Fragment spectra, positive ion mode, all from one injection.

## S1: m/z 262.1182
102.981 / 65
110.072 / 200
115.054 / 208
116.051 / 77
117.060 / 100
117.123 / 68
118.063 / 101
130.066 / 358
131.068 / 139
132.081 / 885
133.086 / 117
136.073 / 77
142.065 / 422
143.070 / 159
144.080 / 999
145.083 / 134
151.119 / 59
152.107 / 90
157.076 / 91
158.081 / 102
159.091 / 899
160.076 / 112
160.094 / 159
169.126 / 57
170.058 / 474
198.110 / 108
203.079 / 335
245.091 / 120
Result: Level 3: C13H15N3O3 | [M+H]+ | Trp-gly or isomer | NC(Cc1c[nH]c2ccccc12)C(=O)NCC(=O)O. Belongs to Organic acids and derivatives / Carboxylic acids and derivatives. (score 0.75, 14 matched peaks). RT 1.3 min.
Assigned peaks: 115.054: C9H7+; 130.066: C9H8N+; 132.081: C9H10N+; 142.065: C10H8N+; 144.080: C10H10N+; 157.076: C10H9N2+; 158.081: C7H12NO3+; 159.091: C10H11N2+; 160.076: C10H10NO+; 203.079: C11H11N2O2+; 245.091: C13H13N2O3+

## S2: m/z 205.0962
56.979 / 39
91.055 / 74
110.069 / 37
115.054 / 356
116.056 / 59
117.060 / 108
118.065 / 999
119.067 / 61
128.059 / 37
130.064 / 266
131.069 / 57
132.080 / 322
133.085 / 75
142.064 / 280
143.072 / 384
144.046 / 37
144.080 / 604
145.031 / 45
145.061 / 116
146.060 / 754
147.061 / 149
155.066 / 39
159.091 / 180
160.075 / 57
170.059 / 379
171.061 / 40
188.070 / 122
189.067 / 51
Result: Level 2: Tryptophan | C11H12N2O2 | [M+H]+ | NC(Cc1c[nH]c2ccccc12)C(=O)O Isomers are not excluded. (Organoheterocyclic compounds / Indoles and derivatives). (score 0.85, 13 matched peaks). RT 1.3 min.
Assigned peaks: 91.055: C7H7+; 115.054: C9H7+; 118.065: C8H8N+ (piece *c1c[nH]c2ccccc12); 130.064: C9H8N+ indolylmethyl (quinolinium); 132.080: C9H10N+ (piece *Cc1c[nH]c2ccccc12); 142.064: C10H8N+; 143.072: C10H9N+•; 144.080: C10H10N+; 146.060: C9H8NO+; 159.091: C10H11N2+ tryptophan immonium; 170.059: C11H8NO+; 188.070: C11H10NO2+

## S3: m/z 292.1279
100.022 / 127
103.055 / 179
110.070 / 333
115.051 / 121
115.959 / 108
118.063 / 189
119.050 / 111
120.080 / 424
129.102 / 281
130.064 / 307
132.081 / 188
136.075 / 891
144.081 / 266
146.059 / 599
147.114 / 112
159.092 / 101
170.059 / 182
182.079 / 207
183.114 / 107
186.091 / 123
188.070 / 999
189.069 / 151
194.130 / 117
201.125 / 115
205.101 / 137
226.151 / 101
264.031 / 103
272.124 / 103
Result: Composition C14H18N3O4+; not identified further. Likely class: Carboxylic acids and derivatives. RT 1.6 min.
Chance of each structure for C14H17N3O4 [M+H]+: NC(CO)C(=O)NC(Cc1c[nH]c2ccccc12)C(=O)O: 30%; Trp-Ser, NC(Cc1c[nH]c2ccccc12)C(=O)NC(CO)C(=O)O: 3%; something else: 67%
Assigned peaks: 110.070: C5H8N3+; 115.051: C4H7N2O2+; 119.050: C8H7O+; 130.064: C9H8N+; 132.081: C9H10N+; 136.075: C8H10NO+; 144.081: C10H10N+; 146.059: C9H8NO+; 159.092: C10H11N2+; 170.059: C11H8NO+; 182.079: C9H12NO3+; 186.091: C12H12NO+; 188.070: C11H10NO2+; 194.130: C12H18O2+•; 201.125: C12H15N3+•

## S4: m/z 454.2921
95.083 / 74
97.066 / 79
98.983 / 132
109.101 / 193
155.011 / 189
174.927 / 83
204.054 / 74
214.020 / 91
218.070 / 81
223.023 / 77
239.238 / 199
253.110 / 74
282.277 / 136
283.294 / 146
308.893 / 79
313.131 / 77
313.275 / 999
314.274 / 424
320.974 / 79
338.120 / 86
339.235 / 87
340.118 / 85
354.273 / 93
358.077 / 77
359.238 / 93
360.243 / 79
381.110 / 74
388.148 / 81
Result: Level 3: LPE 16:0 | C21H44NO7P | [M+H]+. RT 9.1 min.
Assigned peaks: 98.983: H4O4P+; 109.101: C8H13+; 239.238: C16H31O+; 282.277: C18H36NO+; 313.275: C19H37O3+; 354.273: C17H41NO4P+

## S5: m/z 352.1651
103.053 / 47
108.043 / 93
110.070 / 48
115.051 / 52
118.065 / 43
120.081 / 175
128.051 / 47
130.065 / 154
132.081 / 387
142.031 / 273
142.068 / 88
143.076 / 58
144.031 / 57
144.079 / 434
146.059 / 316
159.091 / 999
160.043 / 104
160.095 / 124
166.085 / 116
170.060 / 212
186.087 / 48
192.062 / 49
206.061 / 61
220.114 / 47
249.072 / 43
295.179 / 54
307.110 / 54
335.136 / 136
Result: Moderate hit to Trp-Phe, NC(Cc1c[nH]c2ccccc12)C(=O)NC(Cc1ccccc1)C(=O)O; C20H21N3O3 as [M+H]+. The formula is firmer than the structure. Belongs to Organic acids and derivatives > Carboxylic acids and derivatives. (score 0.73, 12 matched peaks). RT 4.3 min.
Assigned peaks: 103.053: C8H7+; 118.065: C8H8N+; 130.065: C9H8N+; 132.081: C9H10N+; 144.079: C10H10N+; 146.059: C9H8NO+; 159.091: C10H11N2+; 166.085: C9H12NO2+; 170.060: C11H8NO+; 335.136: C20H19N2O3+

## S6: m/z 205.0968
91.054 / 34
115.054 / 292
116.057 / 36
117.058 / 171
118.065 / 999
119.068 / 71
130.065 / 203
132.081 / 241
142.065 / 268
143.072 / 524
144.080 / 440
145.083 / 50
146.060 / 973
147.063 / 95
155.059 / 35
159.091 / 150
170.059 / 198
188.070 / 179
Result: Putatively Tryptophan (C11H12N2O2, [M+H]+): NC(Cc1c[nH]c2ccccc12)C(=O)O. Class: Indoles and derivatives. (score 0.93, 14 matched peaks). RT 0.9 min.
Assigned peaks: 91.054: C7H7+; 115.054: C9H7+; 117.058: C8H7N+•; 118.065: C8H8N+ (piece *c1c[nH]c2ccccc12); 130.065: C9H8N+ indolylmethyl (quinolinium); 132.081: C9H10N+ (piece *Cc1c[nH]c2ccccc12); 142.065: C10H8N+; 143.072: C10H9N+•; 144.080: C10H10N+; 146.060: C9H8NO+; 159.091: C10H11N2+ tryptophan immonium; 170.059: C11H8NO+; 188.070: C11H10NO2+

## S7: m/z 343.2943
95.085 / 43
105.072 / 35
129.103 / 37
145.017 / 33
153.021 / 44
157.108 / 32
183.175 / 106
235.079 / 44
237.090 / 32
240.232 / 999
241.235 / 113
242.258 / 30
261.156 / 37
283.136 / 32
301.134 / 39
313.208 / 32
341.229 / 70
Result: Composition C19H39N2O3+; not identified further. Likely class: Carboxylic acids and derivatives. RT 7.0 min.
Assigned peaks: 95.085: C7H11+; 240.232: C15H30NO+

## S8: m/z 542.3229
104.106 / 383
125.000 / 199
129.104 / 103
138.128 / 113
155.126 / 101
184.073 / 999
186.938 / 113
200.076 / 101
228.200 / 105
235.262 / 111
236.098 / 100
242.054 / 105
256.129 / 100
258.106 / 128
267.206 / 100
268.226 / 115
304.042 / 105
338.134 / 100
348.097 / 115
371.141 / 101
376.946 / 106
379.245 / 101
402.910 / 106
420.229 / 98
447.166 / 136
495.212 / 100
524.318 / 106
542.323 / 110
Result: lysophosphatidylcholine; LPC 20:5; C28H48NO7P; [M+H]+. RT 8.4 min.
Assigned peaks: 104.106: C5H14NO+; 125.000: C2H6O4P+; 138.128: C9H16N+; 184.073: C5H15NO4P+; 256.129: C9H23NO5P+; 267.206: C13H32O3P+; 268.226: C16H30NO2+; 338.134: C13H25NO7P+; 542.323: C28H49NO7P+ (precursor)

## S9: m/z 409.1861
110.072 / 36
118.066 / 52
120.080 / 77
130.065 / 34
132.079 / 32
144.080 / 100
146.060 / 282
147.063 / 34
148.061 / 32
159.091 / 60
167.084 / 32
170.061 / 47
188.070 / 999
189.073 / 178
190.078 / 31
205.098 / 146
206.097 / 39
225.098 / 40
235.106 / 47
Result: Composition C22H25N4O4+; not identified further. Likely class: Indoles and derivatives. RT 1.1 min.
Chance of each structure for C11H12N2O2 [2M+H]+: Tryptophan, NC(Cc1c[nH]c2ccccc12)C(=O)O: 30%; something else: 70%
Assigned peaks: 144.080: C10H10N+; 146.060: C9H8NO+; 159.091: C10H11N2+; 188.070: C11H10NO2+; 205.098: C11H13N2O2+; 225.098: C9H13N4O3+; 235.106: C12H15N2O3+

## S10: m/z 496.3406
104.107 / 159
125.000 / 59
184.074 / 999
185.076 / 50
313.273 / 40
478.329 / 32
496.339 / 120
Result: Lipid: LPC 16:0 (C24H50NO7P, [M+H]+). RT 9.1 min.
Assigned peaks: 104.107: C5H14NO+; 125.000: C2H6O4P+; 184.074: C5H15NO4P+; 313.273: C19H37O3+; 496.339: C24H51NO7P+ (precursor)

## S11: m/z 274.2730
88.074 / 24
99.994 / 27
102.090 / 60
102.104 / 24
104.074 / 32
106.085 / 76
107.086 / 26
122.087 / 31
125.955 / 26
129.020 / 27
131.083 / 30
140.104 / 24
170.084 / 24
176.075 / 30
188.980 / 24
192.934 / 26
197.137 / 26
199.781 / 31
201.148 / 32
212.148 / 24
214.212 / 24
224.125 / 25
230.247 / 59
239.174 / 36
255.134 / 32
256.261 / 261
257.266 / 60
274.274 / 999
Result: Composition C16H36NO2+; not identified further. RT 7.1 min.
Chance of each structure: Palmitic acid, CCCCCCCCCCCCCCCC(=O)O as [M+NH4]+: 26%; Lauryldiethanolamine, CCCCCCCCCCCCN(CCO)CCO as [M+H]+: 9%; something else: 65%
Assigned peaks: 88.074: C4H10NO+; 102.090: C5H12NO+; 106.085: C4H12NO2+; 230.247: C14H32NO+; 256.261: C16H34NO+; 274.274: C16H36NO2+ (precursor)

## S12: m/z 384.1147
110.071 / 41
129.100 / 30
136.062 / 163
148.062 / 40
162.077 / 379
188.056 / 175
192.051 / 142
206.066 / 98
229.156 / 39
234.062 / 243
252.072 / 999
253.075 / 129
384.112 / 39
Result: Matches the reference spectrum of S-N6-succinyladenosine. Formula C14H17N5O8, ion [M+H]+, structure O=C(O)CC(Nc1ncnc2c1ncn2C1OC(CO)C(O)C1O)C(=O)O. Class: Nucleosides, nucleotides, and analogues > Purine nucleosides. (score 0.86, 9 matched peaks). RT 0.8 min.
Assigned peaks: 148.062: C6H6N5+; 252.072: C9H10N5O4+ (piece *n1cnc2c(NC(CC(=O)O)C(=O)O)ncnc21); 384.112: C14H18N5O8+ (precursor)

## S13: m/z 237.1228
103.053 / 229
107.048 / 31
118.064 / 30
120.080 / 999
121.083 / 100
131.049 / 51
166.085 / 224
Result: Composition C12H17N2O3+; not identified further. Likely class: Carboxylic acids and derivatives. RT 0.9 min.
Assigned peaks: 103.053: C8H7+; 131.049: C9H7O+; 166.085: C9H12NO2+

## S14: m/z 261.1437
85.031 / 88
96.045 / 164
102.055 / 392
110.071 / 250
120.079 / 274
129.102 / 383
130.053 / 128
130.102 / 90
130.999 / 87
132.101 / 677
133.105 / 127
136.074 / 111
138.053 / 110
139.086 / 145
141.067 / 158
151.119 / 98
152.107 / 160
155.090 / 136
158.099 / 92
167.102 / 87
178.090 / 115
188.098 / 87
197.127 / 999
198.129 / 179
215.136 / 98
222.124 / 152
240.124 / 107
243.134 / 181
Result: Ion C11H21N2O5+, likely [M+H]+ of C11H20N2O5; structure open. Likely class: Carboxylic acids and derivatives. RT 0.8 min.
Chance of each structure for C11H20N2O5 [M+H]+: Glu-Leu, CC(C)CC(NC(=O)C(N)CCC(=O)O)C(=O)O: 18%; glutamylisoleucine, CCC(C)C(NC(=O)C(N)CCC(=O)O)C(=O)O: 9%; something else: 73%
Assigned peaks: 96.045: C5H6NO+; 102.055: C4H8NO2+; 130.053: C8H6N2+•; 132.101: C6H14NO2+; 136.074: C8H10NO+; 139.086: C7H11N2O+; 152.107: C9H14NO+; 167.102: C5H15N2O4+; 197.127: C10H17N2O2+; 243.134: C11H19N2O4+

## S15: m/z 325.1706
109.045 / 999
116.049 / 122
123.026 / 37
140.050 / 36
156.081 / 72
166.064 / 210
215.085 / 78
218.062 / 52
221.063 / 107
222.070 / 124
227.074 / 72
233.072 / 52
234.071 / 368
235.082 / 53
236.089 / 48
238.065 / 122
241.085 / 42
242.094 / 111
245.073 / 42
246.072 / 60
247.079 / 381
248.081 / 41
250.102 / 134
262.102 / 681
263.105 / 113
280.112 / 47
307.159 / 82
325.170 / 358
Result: Neutral formula C20H21FN2O ([M+H]+); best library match Citalopram, SMILES c1cc(C2(CCCN(C)C)OCc3cc(C#N)ccc32)ccc1F. Class: Benzenoids > Benzene and substituted derivatives. RT 5.4 min.
Assigned peaks: 109.045: C7H6F+ fluorobenzyl; 166.064: C12H8N+; 221.063: C15H8FN+•; 222.070: C15H9FN+; 238.065: C15H9FNO+ (piece *C1(c2ccc(F)cc2)OCc2cc(C#N)ccc21); 247.079: C17H10FN+•; 250.102: C17H13FN+; 262.102: C18H13FN+; 307.159: C20H20FN2+; 325.170: C20H22FN2O+ (precursor)

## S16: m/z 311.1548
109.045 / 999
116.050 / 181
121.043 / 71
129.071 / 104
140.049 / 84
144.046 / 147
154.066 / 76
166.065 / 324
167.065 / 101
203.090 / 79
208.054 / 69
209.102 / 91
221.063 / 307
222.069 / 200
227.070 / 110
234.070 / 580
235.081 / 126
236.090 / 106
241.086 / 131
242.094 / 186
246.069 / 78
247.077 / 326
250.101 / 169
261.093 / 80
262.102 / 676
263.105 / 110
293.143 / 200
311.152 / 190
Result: [M+H]+ of C19H19FN2O. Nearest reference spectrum N-desmethyl-citalopram, CNCCCC1(c2ccc(F)cc2)OCc2cc(C#N)ccc21; the fit is partial, so an isomer is as likely. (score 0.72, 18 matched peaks). RT 5.3 min.
Assigned peaks: 109.045: C7H6F+; 221.063: C15H8FN+•; 234.070: C16H9FN+; 247.077: C17H10FN+•; 250.101: C17H13FN+; 262.102: C18H13FN+; 293.143: C19H18FN2+; 311.152: C19H20FN2O+ (precursor)

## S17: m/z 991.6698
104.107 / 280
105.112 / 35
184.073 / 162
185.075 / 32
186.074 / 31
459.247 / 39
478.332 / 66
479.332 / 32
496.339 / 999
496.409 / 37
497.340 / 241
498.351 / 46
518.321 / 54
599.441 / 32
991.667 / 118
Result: Composition C48H101N2O14P2+; not identified further. Likely class: Glycerophospholipids. RT 9.2 min.
Assigned peaks: 104.107: C5H14NO+; 184.073: C5H15NO4P+; 518.321: C26H49NO7P+; 991.667: C48H101N2O14P2+ (precursor)

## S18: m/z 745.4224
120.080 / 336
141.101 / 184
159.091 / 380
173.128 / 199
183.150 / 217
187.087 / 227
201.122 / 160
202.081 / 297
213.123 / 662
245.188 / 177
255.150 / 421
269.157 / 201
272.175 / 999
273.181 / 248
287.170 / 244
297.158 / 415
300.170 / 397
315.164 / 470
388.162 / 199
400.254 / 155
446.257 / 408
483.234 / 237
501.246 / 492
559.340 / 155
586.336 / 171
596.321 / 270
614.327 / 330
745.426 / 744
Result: Ion C36H57N8O9+, likely [M+H]+ of C36H56N8O9; structure open. Likely class: Polypeptides. RT 5.2 min.
Assigned peaks: 141.101: C7H13N2O+; 159.091: C10H11N2+; 173.128: C8H17N2O2+; 187.087: C11H11N2O+; 201.122: C9H17N2O3+; 202.081: C7H12N3O4+; 213.123: C10H17N2O3+; 272.175: C16H22N3O+; 300.170: C17H22N3O2+; 745.426: C36H57N8O9+ (precursor)

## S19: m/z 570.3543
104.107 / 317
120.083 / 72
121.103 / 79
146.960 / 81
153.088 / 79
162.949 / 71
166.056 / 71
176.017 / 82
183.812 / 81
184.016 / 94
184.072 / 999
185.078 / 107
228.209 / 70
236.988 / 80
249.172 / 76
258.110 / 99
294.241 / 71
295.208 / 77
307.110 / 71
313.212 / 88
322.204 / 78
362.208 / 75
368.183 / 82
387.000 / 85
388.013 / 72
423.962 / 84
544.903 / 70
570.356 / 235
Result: Fragments are those of a lysophosphatidylcholine. Mass fits LPC 22:5, C30H52NO7P, as [M+H]+. RT 9.1 min.
Assigned peaks: 104.107: C5H14NO+; 184.016: C7H7NO3P+; 184.072: C5H15NO4P+; 294.241: C18H32NO2+; 313.212: C14H34O5P+; 362.208: C17H33NO5P+; 368.183: C15H31NO7P+; 570.356: C30H53NO7P+ (precursor)

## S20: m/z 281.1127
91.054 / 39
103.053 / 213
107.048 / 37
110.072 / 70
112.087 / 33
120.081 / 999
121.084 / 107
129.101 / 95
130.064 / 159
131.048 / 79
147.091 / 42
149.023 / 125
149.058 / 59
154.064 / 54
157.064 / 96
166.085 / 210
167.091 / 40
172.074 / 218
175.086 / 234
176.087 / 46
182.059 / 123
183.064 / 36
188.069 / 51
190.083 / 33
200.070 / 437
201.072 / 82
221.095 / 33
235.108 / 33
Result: [M+H]+ of C13H16N2O5. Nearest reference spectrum Asp-Phe, NC(CC(=O)O)C(O)=NC(Cc1ccccc1)C(=O)O; the fit is partial, so an isomer is as likely. (Organic acids and derivatives / Carboxylic acids and derivatives). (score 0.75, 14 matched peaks). RT 1.0 min.
Assigned peaks: 91.054: C7H7+; 103.053: C8H7+; 107.048: C7H7O+; 130.064: C9H8N+; 131.048: C9H7O+; 157.064: C11H9O+; 166.085: C9H12NO2+; 172.074: C11H10NO+; 175.086: C10H11N2O+; 182.059: C12H8NO+; 200.070: C12H10NO2+; 235.108: C12H15N2O3+

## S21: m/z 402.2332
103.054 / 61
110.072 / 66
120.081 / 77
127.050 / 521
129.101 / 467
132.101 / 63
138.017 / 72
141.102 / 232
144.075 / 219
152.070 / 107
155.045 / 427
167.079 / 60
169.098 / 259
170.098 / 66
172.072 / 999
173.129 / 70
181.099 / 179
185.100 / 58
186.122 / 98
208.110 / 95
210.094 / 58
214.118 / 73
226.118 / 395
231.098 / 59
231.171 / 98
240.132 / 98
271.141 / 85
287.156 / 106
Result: Ion C17H32N5O6+, likely [M+H]+ of C17H31N5O6; structure open. RT 2.5 min.
Chance of each structure for C17H31N5O6 [M+H]+: CC(C)CC(NC(=O)C(NC(=O)C(CC(N)=O)NC(=O)CN)C(C)C)C(=O)O (in silico): 8%; CCC(C)C(NC(=O)C(NC(=O)C(CC(N)=O)NC(=O)CN)C(C)C)C(=O)O (in silico): 4%; something else: 88%
Assigned peaks: 103.054: C8H7+; 127.050: C5H7N2O2+; 132.101: C6H14NO2+; 138.017: C6H4NO3+; 141.102: C7H13N2O+; 152.070: C8H10NO2+; 155.045: C6H7N2O3+; 169.098: C8H13N2O2+; 172.072: C6H10N3O3+; 173.129: C8H17N2O2+; 186.122: C8H16N3O2+; 208.110: C15H14N+; 214.118: C9H16N3O3+; 226.118: C10H16N3O3+; 231.098: C9H15N2O5+; 231.171: C11H23N2O3+; 287.156: C11H21N5O4+•

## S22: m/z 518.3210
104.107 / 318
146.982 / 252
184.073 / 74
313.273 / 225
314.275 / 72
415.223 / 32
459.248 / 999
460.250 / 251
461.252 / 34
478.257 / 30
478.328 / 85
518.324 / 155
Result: [M+Na]+ of LPC 16:0, C24H50NO7P. RT 9.1 min.
Assigned peaks: 104.107: C5H14NO+; 146.982: C2H5NaO4P+; 313.273: C19H37O3+; 459.248: C21H41NaO7P+

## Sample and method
Organism: Homo sapiens
MS platform: maXis
Preparation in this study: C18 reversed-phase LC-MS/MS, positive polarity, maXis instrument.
Run details: method: C18 LC-MS/MS, positive mode, maXis; material: stool; clinical group: inflammatory bowel disease
Study: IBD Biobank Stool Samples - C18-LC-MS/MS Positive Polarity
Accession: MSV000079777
